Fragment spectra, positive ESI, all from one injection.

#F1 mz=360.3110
strong (>30%): 279.2320 [C18H31O2+] 297.2424 [C18H33O3+]
medium (5-30%): 81.0700 [C6H9+] 95.0856 [C7H11+] 99.0807 [C6H11O+] 109.1014 [C8H13+] 121.1014 [C9H13+] 147.1169 [C11H15+] 243.2108 [C18H27+] 261.2218 [C18H29O+]
weak (<5%): 83.0858 93.0698 107.0857 [C8H11+] 123.1168 [C9H15+] 135.1170 161.1332 165.1281 342.2078
Interpretation: C20H42NO4+; most likely C20H38O4 as [M+NH4]+. No structure assigned. Likely class: Fatty Acyls. tR 4.6 min.

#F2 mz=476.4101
strong (>30%): 81.0701 [C6H9+] 93.0700 [C7H9+] 95.0856 [C7H11+] 105.0699 [C8H9+] 107.0857 [C8H11+] 109.1013 [C8H13+] 119.0857 [C9H11+] 121.1013 [C9H13+] 123.1169 [C9H15+] 125.0963 [C8H13O+] 133.1013 [C10H13+] 135.1169 [C10H15+] 143.1068 [C8H15O2+] 145.1013 [C11H13+] 147.1171 [C11H15+] 149.1327 [C11H17+] 159.1171 [C12H15+] 175.1484 [C13H19+]
Interpretation: C30H54NO3+; most likely C30H50O3 as [M+NH4]+. No structure assigned. tR 6.7 min.

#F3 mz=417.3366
strong (>30%): 81.0701 [C6H9+] 95.0857 [C7H11+] 109.1014 [C8H13+] 145.1014 [C11H13+] 147.1171 [C11H15+] 159.1171 [C12H15+] 353.3209 [C26H41+] 371.3315 [C26H43O+] 381.3158 [C27H41O+] 399.3261 [C27H43O2+]
medium (5-30%): 107.0857 [C8H11+] 119.0856 [C9H11+] 121.1013 [C9H13+] 123.1169 [C9H15+] 133.1014 [C10H13+] 135.1169 [C10H15+] 161.1327 [C12H17+] 241.1953 [C18H25+]
Interpretation: Ion formula C27H45O3+; adduct and structure open. Likely class: Steroids and steroid derivatives. tR 6.7 min.

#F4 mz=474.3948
strong (>30%): 81.0702 [C6H9+] 93.0701 [C7H9+] 95.0857 [C7H11+] 105.0701 [C8H9+] 107.0857 [C8H11+] 109.1013 [C8H13+] 119.0857 [C9H11+] 121.1014 [C9H13+] 133.1014 [C10H13+] 135.1170 [C10H15+] 145.1013 [C11H13+] 147.1170 [C11H15+] 149.0963 [C10H13O+] 149.1328 [C11H17+] 159.1173 [C12H15+]
medium (5-30%): 123.1170 [C9H15+] 175.1482 [C13H19+] 187.1481 [C14H19+]
Interpretation: C30H52NO3+; most likely C30H48O3 as [M+NH4]+. No structure assigned. Likely class: Prenol lipids. tR 6.6 min.

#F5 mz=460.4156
strong (>30%): 81.0702 [C6H9+] 93.0700 [C7H9+] 95.0856 [C7H11+] 107.0857 [C8H11+] 109.1014 [C8H13+] 119.0857 [C9H11+] 121.1013 [C9H13+] 123.1170 [C9H15+] 133.1014 [C10H13+] 135.1170 [C10H15+] 147.1169 [C11H15+] 149.1328 [C11H17+]
medium (5-30%): 79.0545 [C6H7+] 83.0858 [C6H11+] 105.0701 [C8H9+] 115.0578 159.1171 [C12H15+] 161.1327 [C12H17+]
Interpretation: C30H54NO2+; most likely C30H50O2 as [M+NH4]+. No structure assigned. Likely class: Prenol lipids. tR 7.5 min.
Chance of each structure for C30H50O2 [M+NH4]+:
diepoxysqualene, CC(=CCCC=C(C)CCC=C(C)CCC1OC1(C)C)CCC=C(C)CCC1OC1(C)C, p=0.20
CC(=CCCC=C(C)CCC1OC1(C)C)CCC=C(C)CCC=C(C)CCC1OC1(C)C, p=0.03
not listed, p=0.77

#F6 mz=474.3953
strong (>30%): 81.0702 [C6H9+] 93.0699 [C7H9+] 95.0857 [C7H11+] 105.0701 [C8H9+] 107.0856 [C8H11+] 109.1014 [C8H13+] 119.0857 [C9H11+] 121.1013 [C9H13+] 123.1169 [C9H15+] 125.0964 [C8H13O+] 133.1015 [C10H13+] 135.1170 [C10H15+] 145.1016 [C11H13+] 147.1172 [C11H15+] 149.1331 [C11H17+] 159.1170 [C12H15+] 161.1330 [C12H17+] 173.1324 [C13H17+]
Interpretation: Ion formula C30H52NO3+; adduct and structure open. Likely class: Prenol lipids. tR 7.0 min.

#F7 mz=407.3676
strong (>30%): 81.0701 [C6H9+] 95.0856 [C7H11+] 109.1013 [C8H13+] 121.1014 [C9H13+] 135.1169 [C10H15+] 147.1171 [C11H15+] 149.1326 [C11H17+] 407.3680 [precursor]
medium (5-30%): 107.0857 [C8H11+] 119.0857 [C9H11+] 123.1169 [C9H15+] 133.1014 [C10H13+] 159.1172 [C12H15+] 161.1327 [C12H17+] 175.1483 [C13H19+] 189.1642 [C14H21+] 203.1795 [C15H23+] 215.1798 [C16H23+]
Interpretation: Ion formula C30H47+; adduct and structure open. tR 7.3 min.

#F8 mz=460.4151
strong (>30%): 81.0701 [C6H9+] 95.0857 [C7H11+] 109.1013 [C8H13+] 119.0857 [C9H11+]
medium (5-30%): 93.0701 [C7H9+] 105.0701 [C8H9+] 107.0857 [C8H11+] 121.1014 [C9H13+] 123.1169 [C9H15+] 133.1013 [C10H13+] 135.0807 [C9H11O+] 135.1171 [C10H15+] 145.1017 [C11H13+] 147.1169 [C11H15+] 149.1328 [C11H17+] 159.1169 [C12H15+] 161.1329 [C12H17+] 175.1488 [C13H19+]
Interpretation: C30H54NO2+; most likely C30H50O2 as [M+NH4]+. No structure assigned. Likely class: Prenol lipids. tR 7.2 min.
Chance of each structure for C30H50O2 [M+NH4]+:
diepoxysqualene, CC(=CCCC=C(C)CCC=C(C)CCC1OC1(C)C)CCC=C(C)CCC1OC1(C)C, p=0.20
CC(=CCCC=C(C)CCC1OC1(C)C)CCC=C(C)CCC=C(C)CCC1OC1(C)C, p=0.03
not listed, p=0.77

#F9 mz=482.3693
strong (>30%): 89.0599 [C4H9O2+] 133.0861 [C6H13O3+] 283.1753 [C12H27O7+] 482.3694 [precursor]
medium (5-30%): 177.1124 [C8H17O4+]
weak (<5%): 85.1014 87.0446 107.0706 151.0967 195.1229 [C8H19O5+] 221.1391 239.1493 [C10H23O6+] 447.3478 464.3618 465.3794
Interpretation: C24H52NO8+; most likely C24H48O8 as [M+NH4]+. No structure assigned. tR 6.0 min.

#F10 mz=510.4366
strong (>30%): 89.0599 133.0861
medium (5-30%): 85.1014 [C6H13+] 177.1125 236.2012 [C15H26NO+] 264.2689 [C18H34N+] 283.1751 [C12H27O7+] 493.4103 [C27H57O7+]
weak (<5%): 81.0702 83.0859 97.1012 [C7H13+] 111.1171 195.1233 224.2013 239.1494 299.2945 447.3464 469.3297
Interpretation: C27H60NO7+; most likely C27H56O7 as [M+NH4]+. No structure assigned. Likely class: Organooxygen compounds. tR 6.7 min.
Chance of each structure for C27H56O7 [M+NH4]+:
CCCCCCCCCCCCCCCOCCOCCOCCOCCOCCOCCO, p=0.50
not listed, p=0.50

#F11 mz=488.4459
strong (>30%): 81.0703 [C6H9+] 93.0700 [C7H9+] 95.0857 [C7H11+] 105.0701 [C8H9+] 107.0859 [C8H11+] 109.1013 [C8H13+] 113.0597 [C6H9O2+] 119.0860 [C9H11+] 121.1014 [C9H13+] 123.1171 [C9H15+] 133.1010 [C10H13+] 135.1170 [C10H15+] 147.1169 [C11H15+] 149.1330 [C11H17+]
medium (5-30%): 159.1175 [C12H15+] 161.1328 [C12H17+] 175.1483 [C13H19+] 203.1804 [C15H23+]
Interpretation: C32H58NO2+; most likely C32H54O2 as [M+NH4]+. No structure assigned. tR 7.3 min.

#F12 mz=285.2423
strong (>30%): 81.0702 [C6H9+] 83.0858 [C6H11+] 95.0857 [C7H11+] 97.1013 [C7H13+] 109.1014 [C8H13+] 123.1170 [C9H15+] 141.1276 [C9H17O+] 231.2112 [C17H27+] 249.2214 [C17H29O+]
medium (5-30%): 93.0701 [C7H9+] 111.1170 [C8H15+] 121.1013 [C9H13+] 133.1013 [C10H13+] 135.1168 [C10H15+] 147.1170 [C11H15+] 149.1327 [C11H17+] 267.2325 285.2459 [precursor]
Interpretation: Level 3: related to the [M+H]+ ion of 8-hydroxy-8-(3-octyloxiran-2-yl)octanoic acid, CCCCCCCCC1OC1C(O)CCCCCCC(=O)O, with -CH2O (-30.0106 Da). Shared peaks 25, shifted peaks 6. Formula C17H32O3, [M+H]+. The link is tentative. tR 5.6 min.

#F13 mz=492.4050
strong (>30%): 81.0701 [C6H9+] 93.0700 [C7H9+] 95.0856 [C7H11+] 105.0702 [C8H9+] 107.0857 [C8H11+] 109.1014 [C8H13+] 119.0858 [C9H11+] 121.1012 [C9H13+] 123.1171 [C9H15+] 133.1013 [C10H13+] 135.1168 [C10H15+] 145.1014 [C11H13+] 147.1169 [C11H15+] 149.1326 [C11H17+] 159.1170 [C12H15+]
medium (5-30%): 161.1327 [C12H17+] 307.2633 [C20H35O2+] 325.2732 [C20H37O3+]
Interpretation: C30H54NO4+; most likely C30H50O4 as [M+NH4]+. No structure assigned. Likely class: Prenol lipids. tR 5.9 min.
Chance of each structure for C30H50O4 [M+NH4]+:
eichlerianic acid, C=C(C)C1CCC2(C)C(CCC3C(C4(C)CCC(C(C)(C)O)O4)CCC32C)C1(C)CCC(=O)O, p=0.18
CC(C)=CCCC(C)=CCCC(C)=CCCC=C(C)CC=CC1(C)CCC(C(C)(C)OO)OO1, p=0.05
C=C(C)C(=O)CCC(C)(O)C1CCC2(C)C1C(O)CC1C3(C)CCC(O)C(C)(C)C3CCC12C, p=0.05
not listed, p=0.72

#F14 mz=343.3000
strong (>30%): 81.0701 [C6H9+] 93.0701 [C7H9+] 95.0856 [C7H11+] 107.0856 [C8H11+] 109.1013 [C8H13+] 121.1013 [C9H13+] 135.1170 [C10H15+] 147.1169 [C11H15+] 149.1327 [C11H17+] 343.3005 [precursor]
medium (5-30%): 119.0856 [C9H11+] 123.1168 [C9H15+] 137.1324 [C10H17+] 161.1328 [C12H17+] 173.1330 [C13H17+] 177.1640 [C13H21+] 187.1483 [C14H19+] 325.2889
Interpretation: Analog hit: Lithocholic acid | CC(CCC(=O)O)C1CCC2C3CCC4CC(O)CCC4(C)C3CCC12C | [M+H-H2O]+ | delta -15.9949 | -O. (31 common, 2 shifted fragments) Ion formula C24H39O+. Treat the relationship as a lead only. tR 7.3 min.

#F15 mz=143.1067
strong (>30%): 85.0650 [C5H9O+] 97.1014 [C7H13+] 107.0857 [C8H11+] 125.0963 [C8H13O+] 143.1069 [precursor]
medium (5-30%): 79.0181 79.0546 [C6H7+] 81.0702 [C6H9+] 83.0493 [C5H7O+] 83.0857 [C6H11+] 88.0234 98.0601 100.1122 101.0713 118.9677 126.0551
weak (<5%): 84.0446 102.0551
Interpretation: Ion formula C8H15O2+; adduct and structure open. tR 6.7 min.

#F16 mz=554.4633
strong (>30%): 89.0599 133.0860 264.2686 [C18H34N+]
medium (5-30%): 85.1013 [C6H13+] 91.0578 95.0858 [C7H11+] 177.1125 223.0641 225.0432 278.2850 [C19H36N+] 282.2801 [C18H36NO+] 285.0087 299.0623 327.2017 [C14H31O8+] 355.0705 488.4462 536.4689 537.4376 [C29H61O8+]
Interpretation: Ion formula C29H64NO8+; adduct and structure open. Likely class: Organooxygen compounds. tR 6.7 min.

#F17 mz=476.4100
strong (>30%): 81.0701 [C6H9+] 93.0700 [C7H9+] 95.0857 [C7H11+] 105.0700 [C8H9+] 107.0857 [C8H11+] 109.1013 [C8H13+] 119.0856 [C9H11+] 121.1013 [C9H13+] 123.1169 [C9H15+] 133.1013 [C10H13+] 135.1170 [C10H15+] 145.1014 [C11H13+] 147.1170 [C11H15+] 149.1328 [C11H17+] 159.1171 [C12H15+] 173.1328 [C13H17+] 175.1484 [C13H19+] 364.1761
Interpretation: C30H54NO3+; most likely C30H50O3 as [M+NH4]+. No structure assigned. tR 6.4 min.

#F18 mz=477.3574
strong (>30%): 81.0702 [C6H9+] 93.0701 [C7H9+] 95.0857 [C7H11+] 105.0701 [C8H9+] 107.0857 [C8H11+] 109.1014 [C8H13+] 119.0858 [C9H11+] 121.1014 [C9H13+] 123.1171 [C9H15+] 133.1013 [C10H13+] 135.1170 [C10H15+] 147.1171 [C11H15+] 148.1205 149.1328 [C11H17+] 477.3541 [precursor]
medium (5-30%): 82.0734 110.1048 159.1174 [C12H15+]
Interpretation: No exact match. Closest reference: Methyl Deoxycholate, COC(=O)CCC(C)C1CCC2C3CCC4CC(O)CCC4(C)C3CC(O)C12C ([M+H]+ 407.3156), shifted by +70.0419 (+C4H6O). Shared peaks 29, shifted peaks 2. That gives C29H48O5 ([M+H]+). The link is tentative. tR 6.9 min.

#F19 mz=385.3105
strong (>30%): 81.0702 [C6H9+] 95.0856 [C7H11+] 135.1170 [C10H15+] 163.1484 [C12H19+] 247.2424 [C18H31+]
medium (5-30%): 83.0858 [C6H11+] 93.0701 [C7H9+] 95.0492 [C6H7O+] 107.0858 [C8H11+] 109.1014 [C8H13+] 121.1014 [C9H13+] 133.0649 [C9H9O+] 149.1328 [C11H17+] 151.1482 [C11H19+] 177.1641 [C13H21+] 191.1799 [C14H23+] 357.3143 [C25H41O+] 385.3115 [precursor]
Interpretation: Ion formula probably C26H41O2+. tR 6.6 min.

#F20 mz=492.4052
strong (>30%): 81.0702 [C6H9+] 93.0700 [C7H9+] 95.0857 [C7H11+] 105.0700 [C8H9+] 107.0857 [C8H11+] 109.1014 [C8H13+] 119.0857 [C9H11+] 121.1013 [C9H13+] 123.1169 [C9H15+] 125.0963 [C8H13O+] 133.1013 [C10H13+] 135.1170 [C10H15+] 145.1014 [C11H13+] 147.1169 [C11H15+] 149.1328 [C11H17+] 159.1171 [C12H15+] 175.1484 [C13H19+]
medium (5-30%): 153.0911 [C9H13O2+]
Interpretation: C30H54NO4+; most likely C30H50O4 as [M+NH4]+. No structure assigned. Likely class: Prenol lipids. tR 6.6 min.
Chance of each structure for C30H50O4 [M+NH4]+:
eichlerianic acid, C=C(C)C1CCC2(C)C(CCC3C(C4(C)CCC(C(C)(C)O)O4)CCC32C)C1(C)CCC(=O)O, p=0.18
CC(C)=CCCC(C)=CCCC(C)=CCCC=C(C)CC=CC1(C)CCC(C(C)(C)OO)OO1, p=0.05
C=C(C)C(=O)CCC(C)(O)C1CCC2(C)C1C(O)CC1C3(C)CCC(O)C(C)(C)C3CCC12C, p=0.05
not listed, p=0.72

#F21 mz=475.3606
strong (>30%): 81.0701 [C6H9+] 93.0700 [C7H9+] 95.0856 [C7H11+] 105.0700 [C8H9+] 107.0856 [C8H11+] 109.1013 [C8H13+] 119.0856 [C9H11+] 121.1012 [C9H13+] 123.1171 [C9H15+] 133.1013 [C10H13+] 135.1169 [C10H15+] 147.1171 [C11H15+] 149.1326 [C11H17+] 161.1327 [C12H17+] 203.1799 [C15H23+] 475.3610 [precursor]
medium (5-30%): 145.1011 [C11H13+] 159.1167 [C12H15+]
Interpretation: The ion is best explained as C30H51O2S+. tR 7.4 min.

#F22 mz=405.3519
strong (>30%): 81.0701 [C6H9+] 95.0857 [C7H11+] 109.1014 [C8H13+] 405.3522 [precursor]
medium (5-30%): 93.0701 [C7H9+] 107.0857 [C8H11+] 119.0857 [C9H11+] 121.1014 [C9H13+] 133.1013 [C10H13+] 135.1169 [C10H15+] 145.1015 [C11H13+] 147.1170 [C11H15+] 159.1171 [C12H15+] 161.1326 [C12H17+] 173.1329 [C13H17+] 175.1484 [C13H19+] 189.1639 [C14H21+] 255.2326
Interpretation: Ion formula C30H45+; adduct and structure open. tR 6.1 min.
Chance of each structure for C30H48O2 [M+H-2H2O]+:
Ganodermadiol, CC(=CCCC(C)C1CCC2(C)C3=CCC4C(C)(CCC(O)C4(C)C)C3=CCC12C)CO, p=0.11
not listed, p=0.89

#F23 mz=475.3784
strong (>30%): 81.0702 [C6H9+] 93.0700 [C7H9+] 95.0857 [C7H11+] 105.0701 [C8H9+] 107.0857 [C8H11+] 109.1015 [C8H13+] 119.0859 [C9H11+] 121.1015 [C9H13+] 123.1170 [C9H15+] 125.0964 [C8H13O+] 133.1015 [C10H13+] 135.1172 [C10H15+] 145.1013 [C11H13+] 147.1171 [C11H15+] 149.1328 [C11H17+] 159.1173 [C12H15+] 164.0170
medium (5-30%): 201.1645 [C15H21+]
Interpretation: C30H51O4+; most likely C30H50O4 as [M+H]+. No structure assigned. Likely class: Prenol lipids. tR 5.7 min.

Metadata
Organism: Homo sapiens
Instrument: Q Exactive
Study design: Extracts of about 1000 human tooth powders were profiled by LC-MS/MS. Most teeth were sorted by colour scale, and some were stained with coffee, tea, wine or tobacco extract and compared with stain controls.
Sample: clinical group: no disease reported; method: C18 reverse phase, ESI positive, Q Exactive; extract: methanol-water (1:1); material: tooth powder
Project: phase2 1000 teeth
Repository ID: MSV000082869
